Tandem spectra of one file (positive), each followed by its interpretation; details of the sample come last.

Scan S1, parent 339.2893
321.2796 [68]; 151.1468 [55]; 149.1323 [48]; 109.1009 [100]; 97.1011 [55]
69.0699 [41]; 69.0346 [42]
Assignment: Composition C21H39O3+; not identified further. May be an in-source fragment. (p = 0.97). Elutes at 3.6 min. Energy setting: 30.
Assigned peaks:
149.1323 C11H17+
109.1009 C8H13+
97.1011 C7H13+
69.0699 C5H9+

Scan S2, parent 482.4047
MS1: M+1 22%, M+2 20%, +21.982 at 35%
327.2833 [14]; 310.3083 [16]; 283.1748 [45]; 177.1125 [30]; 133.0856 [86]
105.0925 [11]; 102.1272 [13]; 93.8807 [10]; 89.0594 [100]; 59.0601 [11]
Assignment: C25H56NO7+; most likely C25H52O7 as [M+NH4]+. No structure assigned. (p = 0.91). Elutes at 3.6 min. Energy setting: 30.
Ranked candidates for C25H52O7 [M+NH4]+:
CCCCCCCCCCCCCOCCOCCOCCOCCOCCOCCO: 0.28
CCCCCCCCCCCC(C)OCCOCCOCCOCCOCCOCCO (in silico): 0.06
not listed: 0.66
Assigned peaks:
283.1748 C12H27O7+

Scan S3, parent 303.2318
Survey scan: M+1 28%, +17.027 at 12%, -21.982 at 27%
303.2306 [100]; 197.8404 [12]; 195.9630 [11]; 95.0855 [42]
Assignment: Composition C20H31O2+; not identified further. (p = 0.95). Elutes at 3.6 min. Energy setting: 30.
Assigned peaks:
303.2306 precursor
95.0855 C7H11+

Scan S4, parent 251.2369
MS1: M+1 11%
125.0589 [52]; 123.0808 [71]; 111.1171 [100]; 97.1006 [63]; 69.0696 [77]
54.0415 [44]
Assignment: Composition C17H31O+; not identified further. (p = 0.98). Elutes at 3.6 min. Energy setting: 30.
Assigned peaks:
123.0808 C8H11O+
111.1171 C8H15+
97.1006 C7H13+
69.0696 C5H9+

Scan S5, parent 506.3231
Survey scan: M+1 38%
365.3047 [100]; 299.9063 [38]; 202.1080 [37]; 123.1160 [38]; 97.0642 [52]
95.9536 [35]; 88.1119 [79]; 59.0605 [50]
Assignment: Fragments are those of a lysophosphatidylethanolamine. Mass fits LPE 20:2, C25H48NO7P, as [M+H]+. Double-bond position and branching are not determined. Elutes at 3.7 min. Energy setting: 30.
Assigned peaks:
365.3047 C23H41O3+
123.1160 C9H15+
97.0642 C6H9O+
88.1119 C5H14N+

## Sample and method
Acquired on: Thermo Orbitrap ID-X Tribrid
Method: positive mode lipidomics, C18
Run type: pooled QC
Run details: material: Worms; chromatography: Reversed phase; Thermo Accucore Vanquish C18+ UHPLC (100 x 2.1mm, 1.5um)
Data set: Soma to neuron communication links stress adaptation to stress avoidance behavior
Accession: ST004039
